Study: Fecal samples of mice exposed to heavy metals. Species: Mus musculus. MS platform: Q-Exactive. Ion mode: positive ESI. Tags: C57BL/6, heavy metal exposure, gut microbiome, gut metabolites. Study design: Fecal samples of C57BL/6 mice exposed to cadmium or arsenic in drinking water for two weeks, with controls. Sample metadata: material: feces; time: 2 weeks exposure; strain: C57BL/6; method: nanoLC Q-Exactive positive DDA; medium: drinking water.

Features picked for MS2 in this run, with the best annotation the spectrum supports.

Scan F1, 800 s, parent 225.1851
large (>20%): 149.133 [C11H17+ (C3H8O2 lost)]. small (<20%): 69.071 [C5H9+ (C9H16O2 lost)]; 81.071 [C6H9+ (C8H16O2 lost)]; 83.086 [C6H11+ (C8H14O2 lost)]; 85.065 [C5H9O+ (C9H16O lost)]; 93.070 [C7H9+ (C7H16O2 lost)]; 95.086 [C7H11+ (C7H14O2 lost)]; 97.066; 105.071; 107.086 [C8H11+ (C6H14O2 lost)]; 109.065; 109.102 [C8H13+ (C6H12O2 lost)]; 119.086 [C9H11+ (C5H14O2 lost)]; 121.102 [C9H13+ (C5H12O2 lost)]; 123.081 [C8H11O+ (C6H14O lost)]; 123.117 [C9H15+ (C5H10O2 lost)]; 133.101; 137.096; 147.117 [C11H15+ (C3H10O2 lost)]; 161.132 [C12H17+ (C2H8O2 lost)]; 165.092; 175.039; 179.107; 179.144; 189.128; 189.164 [C14H21+ (2 H2O lost)]; 207.066; 207.138.
Assignment: Ion formula C14H25O2+; adduct and structure open.

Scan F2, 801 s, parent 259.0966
large (>20%): 121.065 [C8H9O+ (piece *C(C)c1ccc(O)cc1)]; 149.060 [C9H9O2+ (piece *C(=O)C(C)c1ccc(O)cc1)]; 165.055 [C9H9O3+ (piece *C(C)C(=O)c1ccc(O)cc1O)]. small (<20%): 119.050; 137.060 [C8H9O2+ (C7H6O2 lost)]; 213.092 [C14H13O2+ (CH2O2 lost)]; 241.086; 259.097 [precursor].
Assignment: [M+H]+ of C15H14O4: O-Desmethylangolensin, CC(C(=O)c1ccc(O)cc1O)c1ccc(O)cc1. Likely class: Stilbenes.
Candidates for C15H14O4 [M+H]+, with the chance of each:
  O-Desmethylangolensin, CC(C(=O)c1ccc(O)cc1O)c1ccc(O)cc1 0.97
  not listed 0.03

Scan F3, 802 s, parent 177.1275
large (>20%): 135.117 [C10H15+ (C2H2O lost)]; 145.029; 159.117 [C12H15+ (H2O lost)]; 177.128 [precursor]. small (<20%): 57.034; 59.050 [C3H7O+ (C9H10 lost)]; 67.055; 81.071 [C6H9+ (C6H8O lost)]; 91.055 [C7H7+ (C5H10O lost)]; 93.070 [C7H9+ (C5H8O lost)]; 95.086 [C7H11+ (C5H6O lost)]; 101.060; 105.071 [C8H9+ (C4H8O lost)]; 107.086 [C8H11+ (C4H6O lost)]; 117.034; 117.070 [C9H9+ (C3H8O lost)]; 119.086 [C9H11+ (C3H6O lost)]; 121.102 [C9H13+ (C3H4O lost)]; 131.086 [C10H11+ (C2H6O lost)]; 133.102 [C10H13+ (C2H4O lost)]; 135.081 [C9H11O+ (C3H6 lost)]; 144.094 [C11H12+•]; 149.023; 149.060; 149.096 [C10H13O+ (C2H4 lost)]; 149.133 [C11H17+ (CO lost)]; 159.081; 160.121.
Assignment: Ion formula C12H17O+; adduct and structure open.

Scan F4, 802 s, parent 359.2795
large (>20%): 81.071 [C6H9+]; 85.066 [C5H9O+]; 93.071 [C7H9+]; 95.050; 95.086 [C7H11+]; 97.065 [C6H9O+]; 107.086 [C8H11+]; 109.065; 109.102 [C8H13+]; 111.081 [C7H11O+]; 121.102 [C9H13+]; 123.081 [C8H11O+]; 123.117 [C9H15+]; 133.102; 135.117 [C10H15+]; 137.096 [C9H13O+]; 137.133 [C10H17+]; 149.133 [C11H17+]; 151.112 [C10H15O+]; 189.164; 213.165; 231.175; 249.185; 305.248 [C20H33O2+ (3 H2O lost)]. small (<20%): 83.086 [C6H11+]; 119.086 [C9H11+]; 147.117 [C11H15+]; 167.107.
Assignment: Level 3: related to FA 18:1;O2, with +C2H4O (+44.0262 Da). Ion C20H39O5+, neutral C20H38O5. The formula is firmer than the structure.

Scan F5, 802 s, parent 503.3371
large (>20%): 81.071 [C6H9+]; 93.071 [C7H9+]; 95.086 [C7H11+]; 105.070 [C8H9+]; 107.086 [C8H11+]; 109.065; 109.102 [C8H13+]; 111.081; 119.086 [C9H11+]; 121.102 [C9H13+]; 133.102 [C10H13+]; 135.117 [C10H15+]; 145.102 [C11H13+]; 147.117 [C11H15+]; 149.133 [C11H17+]; 159.117 [C12H15+]; 161.133 [C12H17+]; 173.133 [C13H17+]; 175.149 [C13H19+]; 177.164 [C13H21+]; 187.149 [C14H19+]; 189.164 [C14H21+]; 201.164 [C15H21+]; 205.159; 207.175; 223.170; 229.159; 421.313 [C29H41O2+ (CH6O4 lost)].
Assignment: [M+H]+ of C30H46O6. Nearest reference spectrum ilexgeninA, CC1CCC2(C(=O)O)CCC3(C)C(=CCC4C5(C)CCC(O)C(C)(C(=O)O)C5CCC43C)C2C1(C)O; the fit is partial, so an isomer is as likely. Class: Lipids and lipid-like molecules / Prenol lipids.

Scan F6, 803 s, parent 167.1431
large (>20%): 69.071 [C5H9+ (C6H10O lost)]; 79.055 [C6H7+ (C5H12O lost)]; 81.071 [C6H9+ (C5H10O lost)]; 83.086 [C6H11+ (C5H8O lost)]; 93.071 [C7H9+ (C4H10O lost)]; 95.086 [C7H11+ (C4H8O lost)]; 97.065 [C6H9O+ (C5H10 lost)]; 107.086 [C8H11+ (C3H8O lost)]; 109.065 [C7H9O+ (C4H10 lost)]; 109.102 [C8H13+ (C3H6O lost)]; 121.065; 121.102 [C9H13+ (C2H6O lost)]; 123.117 [C9H15+ (C2H4O lost)]; 149.024; 149.046; 149.060; 149.096; 149.133 [C11H17+ (H2O lost)]; 167.144 [precursor]. small (<20%): 67.055 [C5H7+ (C6H12O lost)]; 84.960; 85.066 [C5H9O+ (C6H10 lost)]; 111.045; 111.081 [C7H11O+ (C4H8 lost)]; 125.096 [C8H13O+ (C3H6 lost)]; 131.086; 139.076; 139.112 [C9H15O+ (C2H4 lost)].
Assignment: Ion formula C11H19O+; adduct and structure open.

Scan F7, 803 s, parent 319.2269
large (>20%): 81.071 [C6H9+]; 95.086 [C7H11+]; 107.086 [C8H11+]; 109.102 [C8H13+]; 121.102 [C9H13+ (C11H18O3 lost)]; 135.117 [C10H15+ (C10H16O3 lost)]; 147.117 [C11H15+ (C9H16O3 lost)]; 151.076 [C9H11O2+ (C11H20O lost)]; 163.076 [C10H11O2+ (C10H20O lost)]; 165.091 [C10H13O2+ (C10H18O lost)]; 203.107 [C13H15O2+ (C7H16O lost)]; 255.211 [C19H27+ (CH2O2 + H2O lost)]; 273.222 [C19H29O+ (CH2O2 lost)]; 283.206 [C20H27O+ (2 H2O lost)]; 301.181; 301.217 [C20H29O2+ (H2O lost)]; 319.228 [precursor]. small (<20%): 93.071 [C7H9+]; 97.102 [C7H13+]; 105.070 [C8H9+]; 133.102 [C10H13+ (C10H18O3 lost)]; 135.081 [C9H11O+ (C11H20O2 lost)]; 145.101 [C11H13+ (C9H18O3 lost)]; 149.097 [C10H13O+ (C10H18O2 lost)]; 159.117 [C12H15+ (C8H16O3 lost)]; 173.133 [C13H17+ (C7H14O3 lost)]; 177.091 [C11H13O2+ (C9H18O lost)]; 205.123 [C13H17O2+ (C7H14O lost)].
Assignment: Ion formula C20H31O3+; adduct and structure open.

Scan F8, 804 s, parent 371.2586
large (>20%): 285.011; 335.238 [C24H31O+ (2 H2O lost)]; 353.249 [C24H33O2+ (H2O lost)]; 371.260 [precursor]. small (<20%): 73.048; 81.071 [C6H9+]; 91.058; 95.086 [C7H11+]; 97.065 [C6H9O+]; 107.086 [C8H11+]; 119.086 [C9H11+]; 121.102 [C9H13+]; 123.081 [C8H11O+]; 125.097 [C8H13O+]; 133.102 [C10H13+]; 137.096 [C9H13O+]; 157.101 [C12H13+]; 159.117 [C12H15+]; 211.149 [C16H19+ (C8H16O3 lost)]; 225.164 [C17H21+ (C7H14O3 lost)]; 228.048; 229.159 [C16H21O+ (C8H14O2 lost)]; 243.175 [C17H23O+ (C7H12O2 lost)]; 245.154 [C16H21O2+ (C8H14O lost)]; 271.171 [C18H23O2+ (C6H12O lost)]; 283.206 [C20H27O+ (C4H8O2 lost)]; 293.190 [C21H25O+ (C3H10O2 lost)]; 317.226 [C24H29+ (3 H2O lost)].
Assignment: Ion formula C24H35O3+; adduct and structure open. Likely class: Steroids and steroid derivatives.

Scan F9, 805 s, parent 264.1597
large (>20%): 86.097 [C5H12N+ (C10H10O3 lost)]; 105.070 [C8H9+ (C7H13NO3 lost)]; 132.102 [C6H14NO2+ (C9H8O lost)]. small (<20%): 69.071; 218.154 [C14H20NO+ (CH2O2 lost)].
Assignment: Likely formula C15H21NO3 ([M+H]+, ion C15H22NO3+). Likely class: Carboxylic acids and derivatives.

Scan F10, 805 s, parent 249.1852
large (>20%): 57.071 [C4H9+ (C12H16O2 lost)]; 137.060 [C8H9O2+ (C8H16 lost)]. small (<20%): 79.055; 81.071; 91.055 [C7H7+ (C9H18O2 lost)]; 93.071 [C7H9+ (C9H16O2 lost)]; 95.050; 95.086; 105.071; 107.050; 107.086; 109.101 [C8H13+ (C8H12O2 lost)]; 119.050 [C8H7O+ (C8H18O lost)]; 119.086; 121.102 [C9H13+ (C7H12O2 lost)]; 123.081; 133.065; 133.102; 145.102; 147.118; 161.096 [C11H13O+ (C5H12O lost)]; 161.133; 175.112 [C12H15O+ (C4H10O lost)]; 189.128; 189.164 [C14H21+ (C2H4O2 lost)]; 203.143; 231.139; 249.186 [precursor].
Assignment: Ion formula C16H25O2+; adduct and structure open.

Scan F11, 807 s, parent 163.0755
large (>20%): 117.070 [C9H9+ (CH2O2 lost)]; 145.065 [C10H9O+ (H2O lost)]; 163.076 [precursor]. small (<20%): 55.055; 57.071; 89.060; 91.055; 101.097; 107.071; 107.086; 115.055; 121.065; 121.102; 145.102; 146.069.
Assignment: Ion formula C10H11O2+; adduct and structure open.

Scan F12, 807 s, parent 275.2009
large (>20%): 67.055 [C5H7+]; 69.071 [C5H9+]; 81.071 [C6H9+ (C12H18O2 lost)]; 83.086 [C6H11+ (C12H16O2 lost)]; 91.055 [C7H7+ (C11H20O2 lost)]; 93.071 [C7H9+ (C11H18O2 lost)]; 95.086 [C7H11+ (C11H16O2 lost)]; 105.071 [C8H9+ (C10H18O2 lost)]; 107.086 [C8H11+ (C10H16O2 lost)]; 109.102 [C8H13+ (C10H14O2 lost)]; 119.086 [C9H11+ (C9H16O2 lost)]; 121.102 [C9H13+ (C9H14O2 lost)]; 131.086 [C10H11+ (C8H16O2 lost)]; 133.102 [C10H13+ (C8H14O2 lost)]; 144.045; 145.101 [C11H13+ (C7H14O2 lost)]; 147.117 [C11H15+ (C7H12O2 lost)]; 159.118 [C12H15+ (C6H12O2 lost)]; 161.133 [C12H17+ (C6H10O2 lost)]; 257.192 [C18H25O+ (H2O lost)]; 275.202 [precursor]. small (<20%): 79.055 [C6H7+ (C12H20O2 lost)]; 97.066 [C6H9O+ (C12H18O lost)]; 111.081 [C7H11O+ (C11H16O lost)]; 157.102 [C12H13+ (C6H14O2 lost)]; 171.117 [C13H15+ (C5H12O2 lost)]; 173.133 [C13H17+ (C5H10O2 lost)]; 239.180 [C18H23+ (2 H2O lost)].
Assignment: Ion formula C18H27O2+; adduct and structure open. Likely class: Fatty Acyls.

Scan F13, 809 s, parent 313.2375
large (>20%): 67.055 [C5H7+]; 69.071 [C5H9+]; 81.071 [C6H9+]; 83.086 [C6H11+]; 93.071 [C7H9+]; 95.086 [C7H11+]; 97.065 [C6H9O+]; 99.081 [C6H11O+]; 101.060 [C5H9O2+]; 107.086 [C8H11+]; 109.065 [C7H9O+]; 109.102 [C8H13+]; 111.081 [C7H11O+]; 115.076 [C6H11O2+ (C12H22O2 lost)]; 119.086 [C9H11+ (C9H22O4 lost)]; 121.102 [C9H13+ (C9H20O4 lost)]; 123.081 [C8H11O+ (C10H22O3 lost)]; 123.117 [C9H15+ (C9H18O4 lost)]; 125.097 [C8H13O+ (C10H20O3 lost)]; 133.102 [C10H13+ (C8H20O4 lost)]; 135.117 [C10H15+ (C8H18O4 lost)]; 137.096 [C9H13O+ (C9H20O3 lost)]; 147.117 [C11H15+ (C7H18O4 lost)]; 149.133 [C11H17+ (C7H16O4 lost)]; 155.107 [C9H15O2+ (C9H18O2 lost)]; 159.117 [C12H15+ (C6H18O4 lost)]; 179.107; 277.216 [C18H29O2+ (2 H2O lost)].
Assignment: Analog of FA 18:3;O; mass difference +18.0106, +H2O. Ion formula C18H33O4+. Treat the relationship as a lead only.

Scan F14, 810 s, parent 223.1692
large (>20%): 67.055 [C5H7+ (C9H16O2 lost)]; 69.071 [C5H9+ (C9H14O2 lost)]; 79.055 [C6H7+ (C8H16O2 lost)]; 81.071 [C6H9+ (C8H14O2 lost)]; 93.070 [C7H9+ (C7H14O2 lost)]; 95.086 [C7H11+ (C7H12O2 lost)]; 97.065 [C6H9O+ (C8H14O lost)]; 107.086 [C8H11+ (C6H12O2 lost)]; 109.065 [C7H9O+ (C7H14O lost)]; 109.102 [C8H13+ (C6H10O2 lost)]; 119.086 [C9H11+ (C5H12O2 lost)]; 121.102 [C9H13+ (C5H10O2 lost)]; 123.081 [C8H11O+ (C6H12O lost)]; 123.117 [C9H15+ (C5H8O2 lost)]; 127.112 [C8H15O+ (C6H8O lost)]; 135.081 [C9H11O+ (C5H12O lost)]; 135.117 [C10H15+ (C4H8O2 lost)]; 145.101 [C11H13+ (C3H10O2 lost)]; 147.117 [C11H15+ (C3H8O2 lost)]; 149.024; 149.096 [C10H13O+ (C4H10O lost)]; 159.117 [C12H15+ (C2H8O2 lost)]; 163.112 [C11H15O+ (C3H8O lost)]; 163.148 [C12H19+ (C2H4O2 lost)]; 165.091 [C10H13O2+ (C4H10 lost)]; 187.149 [C14H19+ (2 H2O lost)]; 205.159 [C14H21O+ (H2O lost)]; 223.169 [precursor].
Assignment: Ion formula C14H23O2+; adduct and structure open.

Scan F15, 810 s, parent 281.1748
large (>20%): 67.055 [C5H7+]; 69.071 [C5H9+]; 81.071 [C6H9+]; 85.066 [C5H9O+ (C11H16O3 lost)]; 93.071 [C7H9+ (C9H16O4 lost)]; 95.086 [C7H11+ (C9H14O4 lost)]; 97.065 [C6H9O+ (C10H16O3 lost)]; 99.045 [C5H7O2+ (C11H18O2 lost)]; 107.086 [C8H11+ (C8H14O4 lost)]; 109.065 [C7H9O+ (C9H16O3 lost)]; 109.102 [C8H13+ (C8H12O4 lost)]; 119.086 [C9H11+ (C7H14O4 lost)]; 121.102 [C9H13+ (C7H12O4 lost)]; 123.081 [C8H11O+ (C8H14O3 lost)]; 123.117 [C9H15+ (C7H10O4 lost)]; 133.102 [C10H13+ (C6H12O4 lost)]; 135.117 [C10H15+ (C6H10O4 lost)]; 137.096 [C9H13O+ (C7H12O3 lost)]; 147.081 [C10H11O+ (C6H14O3 lost)]; 147.117 [C11H15+ (C5H10O4 lost)]; 149.096 [C10H13O+ (C6H12O3 lost)]; 151.112 [C10H15O+ (C6H10O3 lost)]; 165.091 [C10H13O2+ (C6H12O2 lost)]; 217.159 [C15H21O+ (CH2O2 + H2O lost)]; 235.169 [C15H23O2+ (CH2O2 lost)]; 253.180 [C15H25O3+ (CO lost)]; 263.165 [C16H23O3+ (H2O lost)]; 281.176 [precursor].
Assignment: Ion formula probably C16H25O4+.

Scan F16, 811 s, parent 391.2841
large (>20%): 159.117 [C12H15+]; 337.253 [C24H33O+ (3 H2O lost)]; 355.263 [C24H35O2+ (2 H2O lost)]. small (<20%): 81.071 [C6H9+]; 95.086 [C7H11+]; 105.070 [C8H9+]; 107.086 [C8H11+]; 109.102 [C8H13+]; 119.086 [C9H11+]; 121.101 [C9H13+]; 131.086 [C10H11+]; 133.101 [C10H13+]; 135.117 [C10H15+]; 145.101 [C11H13+]; 147.117 [C11H15+]; 149.133 [C11H17+]; 161.133 [C12H17+]; 173.133 [C13H17+]; 175.148 [C13H19+]; 185.133 [C14H17+]; 193.123 [C12H17O2+ (C12H22O2 lost)]; 195.138 [C12H19O2+ (C12H20O2 lost)]; 199.148 [C15H19+ (C9H20O4 lost)]; 207.138 [C13H19O2+ (C11H20O2 lost)]; 213.164 [C16H21+ (C8H18O4 lost)]; 227.179 [C17H23+ (C7H16O4 lost)]; 319.242 [C24H31+ (H8O4 lost)]; 373.274 [C24H37O3+ (H2O lost)].
Assignment: Likely formula C24H38O4 ([M+H]+, ion C24H39O4+). Likely class: Steroids and steroid derivatives.
Candidates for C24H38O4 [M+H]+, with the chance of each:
  3beta,6beta-Dihydroxychol-4-en-24-oic Acid, CC(CCC(=O)O)C1CCC2C3CC(O)C4=CC(O)CCC4(C)C3CCC12C 0.06
  3beta,7beta-Dihydroxychol-5-en-24-oic Acid, CC(CCC(=O)O)C1CCC2C3C(O)C=C4CC(O)CCC4(C)C3CCC12C 0.06
  not listed 0.88

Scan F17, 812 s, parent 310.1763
large (>20%): 179.082 [C9H11N2O2+ (C6H13NO2 lost)]; 193.098 [C10H13N2O2+ (C5H11NO2 lost)]; 264.171 [C14H22N3O2+ (CH2O2 lost)]; 310.177 [precursor]. small (<20%): 67.055 [C5H7+]; 81.071 [C6H9+]; 86.097 [C5H12N+]; 91.055 [C7H7+]; 93.071 [C7H9+]; 95.086 [C7H11+]; 99.081 [C6H11O+]; 107.086 [C8H11+]; 109.102 [C8H13+]; 111.081 [C7H11O+ (C8H13N3O3 lost)]; 119.086 [C9H11+ (C6H13N3O4 lost)]; 121.102 [C9H13+ (C6H11N3O4 lost)]; 123.081 [C8H11O+ (C7H13N3O3 lost)]; 125.096 [C8H13O+ (C7H11N3O3 lost)]; 131.086 [C10H11+ (C5H13N3O4 lost)]; 133.102 [C10H13+ (C5H11N3O4 lost)]; 137.096 [C9H13O+ (C6H11N3O3 lost)]; 145.102 [C11H13+ (C4H11N3O4 lost)]; 147.117 [C11H15+ (C4H9N3O4 lost)]; 163.112 [C11H15O+ (C4H9N3O3 lost)]; 197.093 [C9H13N2O3+ (C6H11NO lost)]; 274.190; 275.201; 292.166 [C15H22N3O3+ (H2O lost)].
Assignment: Likely formula C15H23N3O4 ([M+H]+, ion C15H24N3O4+). Likely class: Carboxylic acids and derivatives.

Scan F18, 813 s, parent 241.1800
large (>20%): 57.071 [C4H9+ (C10H16O3 lost)]; 67.055 [C5H7+ (C9H18O3 lost)]; 69.071 [C5H9+ (C9H16O3 lost)]; 81.071 [C6H9+ (C8H16O3 lost)]; 83.086 [C6H11+ (C8H14O3 lost)]; 93.071 [C7H9+ (C7H16O3 lost)]; 95.086 [C7H11+ (C7H14O3 lost)]; 97.065 [C6H9O+ (C8H16O2 lost)]; 99.081 [C6H11O+ (C8H14O2 lost)]; 107.086 [C8H11+ (C6H14O3 lost)]; 109.102 [C8H13+ (C6H12O3 lost)]; 111.081 [C7H11O+ (C7H14O2 lost)]; 113.060; 119.086 [C9H11+ (C5H14O3 lost)]; 121.102 [C9H13+ (C5H12O3 lost)]; 123.081 [C8H11O+ (C6H14O2 lost)]; 123.117 [C9H15+ (C5H10O3 lost)]; 127.112; 135.117 [C10H15+ (C4H10O3 lost)]; 137.096; 147.117 [C11H15+ (C3H10O3 lost)]; 149.133 [C11H17+ (C3H8O3 lost)]; 163.149; 177.165 [C13H21+ (CH2O2 + H2O lost)]; 187.149 [C14H19+ (3 H2O lost)]; 205.159 [C14H21O+ (2 H2O lost)]; 223.170 [C14H23O2+ (H2O lost)]; 225.043.
Assignment: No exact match. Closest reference: 8-hydroxy-8-(3-octyloxiran-2-yl)octanoic acid, CCCCCCCCC1OC1C(O)CCCCCCC(=O)O ([M+H-H2O]+ 297.2424), shifted by -56.0626 (-C4H8). That gives C14H25O3+. The formula is firmer than the structure.

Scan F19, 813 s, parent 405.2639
large (>20%): 175.112 [C12H15O+]; 243.138 [C16H19O2+ (C8H18O3 lost)]; 323.238 [C23H31O+ (CH6O4 lost)]; 333.221 [C24H29O+ (H8O4 lost)]; 351.232 [C24H31O2+ (3 H2O lost)]; 369.243 [C24H33O3+ (2 H2O lost)]; 387.254 [C24H35O4+ (H2O lost)]. small (<20%): 81.071 [C6H9+]; 93.070 [C7H9+]; 95.086 [C7H11+]; 97.066 [C6H9O+]; 107.086 [C8H11+]; 109.102 [C8H13+]; 121.102 [C9H13+]; 123.081 [C8H11O+]; 133.102 [C10H13+]; 135.117 [C10H15+]; 155.086 [C12H11+]; 157.102 [C12H13+]; 171.117 [C13H15+]; 173.097 [C12H13O+]; 173.133 [C13H17+]; 189.128 [C13H17O+]; 227.144 [C16H19O+ (C8H18O4 lost)]; 229.159 [C16H21O+ (C8H16O4 lost)]; 305.228 [C23H29+ (CH8O5 lost)]; 341.248 [C23H33O2+ (CH2O2 + H2O lost)]; 405.269 [precursor].
Assignment: Likely formula C24H36O5 ([M+H]+, ion C24H37O5+).
Candidates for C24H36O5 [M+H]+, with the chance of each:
  12alpha-hydroxy-3,7-diketocholanic acid, CC(CCC(=O)O)C1CCC2C3C(=O)CC4CC(=O)CCC4(C)C3CC(O)C12C 0.15
  3alpha,12alpha-Dihydroxy-6-oxo-5beta-chol-7-en-24-oic Acid, CC(CCC(=O)O)C1CCC2C3=CC(=O)C4CC(O)CCC4(C)C3CC(O)C21C 0.09
  6,7-diketolithocholic acid, CC(CCC(=O)O)C1CCC2C3C(=O)C(=O)C4CC(O)CCC4(C)C3CCC12C 0.04
  3alpha-Hydroxy-1,7-dioxo-5beta-cholan-24-oic Acid, CC(CCC(=O)O)C1CCC2C3C(=O)CC4CC(O)CC(=O)C4(C)C3CCC12C 0.04
  2beta,3beta-Dihydroxy-6-oxo-5alpha-chol-7-en-24-oic acid, CC(CCC(=O)O)C1CCC2C3=CC(=O)C4CC(O)C(O)CC4(C)C3CCC21C 0.03
  not listed 0.65

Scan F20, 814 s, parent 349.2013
large (>20%): 229.196 [C17H25+ (C3H4O5 lost)]; 257.191 [C18H25O+ (C2H4O4 lost)]; 273.186 [C18H25O2+ (C2H4O3 lost)]; 285.185 [C19H25O2+ (CH2O2 + H2O lost)]; 303.196 [C19H27O3+ (CH2O2 lost)]. small (<20%): 67.055 [C5H7+]; 81.071 [C6H9+]; 93.071 [C7H9+]; 95.086 [C7H11+]; 107.086 [C8H11+]; 109.102 [C8H13+]; 119.086 [C9H11+]; 121.102 [C9H13+]; 123.081 [C8H11O+]; 133.101 [C10H13+]; 135.081 [C9H11O+]; 144.081; 151.076 [C9H11O2+ (C11H18O3 lost)]; 155.107 [C9H15O2+ (C11H14O3 lost)]; 159.118 [C12H15+ (C8H14O5 lost)]; 165.092 [C10H13O2+ (C10H16O3 lost)]; 173.118 [C9H17O3+ (C11H12O2 lost)]; 191.107 [C12H15O2+ (C8H14O3 lost)]; 211.149 [C16H19+ (C4H10O5 lost)]; 227.181 [C17H23+ (C3H6O5 lost)]; 239.180 [C18H23+ (C2H6O5 lost)]; 258.195; 313.144.
Assignment: Ion formula C20H29O5+; adduct and structure open.

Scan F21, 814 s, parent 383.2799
large (>20%): 71.050 [C4H7O+]; 81.071 [C6H9+]; 93.071 [C7H9+]; 95.086 [C7H11+]; 97.065 [C6H9O+]; 99.081 [C6H11O+]; 105.070 [C8H9+]; 107.086 [C8H11+]; 109.065 [C7H9O+]; 109.102 [C8H13+]; 119.086 [C9H11+]; 121.102 [C9H13+]; 123.081 [C8H11O+]; 123.117 [C9H15+]; 127.112 [C8H15O+]; 133.102 [C10H13+]; 135.081 [C9H11O+]; 135.117 [C10H15+]; 137.097 [C9H13O+]; 145.102 [C11H13+]; 147.117 [C11H15+]; 149.096 [C10H13O+]; 149.133 [C11H17+]; 153.128 [C10H17O+]; 159.117 [C12H15+]; 161.133 [C12H17+]; 201.164 [C15H21+ (C7H18O5 lost)]; 213.164.
Assignment: Likely formula C22H38O5 ([M+H]+, ion C22H39O5+). Likely class: Prenol lipids.

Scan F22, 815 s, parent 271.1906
large (>20%): 95.086 [C7H11+ (C8H16O4 lost)]; 109.102 [C8H13+ (C7H14O4 lost)]; 115.076 [C6H11O2+ (C9H16O2 lost)]; 149.133 [C11H17+ (C4H10O4 lost)]; 189.164 [C14H21+ (CH6O4 lost)]; 217.159 [C15H21O+ (3 H2O lost)]. small (<20%): 69.071 [C5H9+]; 81.071 [C6H9+ (C9H18O4 lost)]; 83.086 [C6H11+ (C9H16O4 lost)]; 97.065 [C6H9O+ (C9H18O3 lost)]; 107.086 [C8H11+ (C7H16O4 lost)]; 111.081 [C7H11O+ (C8H16O3 lost)]; 113.060 [C6H9O2+ (C9H18O2 lost)]; 119.086 [C9H11+ (C6H16O4 lost)]; 121.102 [C9H13+ (C6H14O4 lost)]; 123.081 [C8H11O+ (C7H16O3 lost)]; 123.117 [C9H15+ (C6H12O4 lost)]; 125.096 [C8H13O+ (C7H14O3 lost)]; 133.101 [C10H13+ (C5H14O4 lost)]; 135.081 [C9H11O+ (C6H16O3 lost)]; 137.096 [C9H13O+ (C6H14O3 lost)]; 159.117 [C12H15+ (C3H12O4 lost)]; 175.112 [C12H15O+ (C3H12O3 lost)]; 175.149 [C13H19+ (C2H8O4 lost)]; 177.128 [C12H17O+ (C3H10O3 lost)]; 193.123 [C12H17O2+ (C3H10O2 lost)]; 193.159 [C13H21O+ (C2H6O3 lost)]; 235.170 [C15H23O2+ (2 H2O lost)].
Assignment: Likely formula C15H26O4 ([M+H]+, ion C15H27O4+).
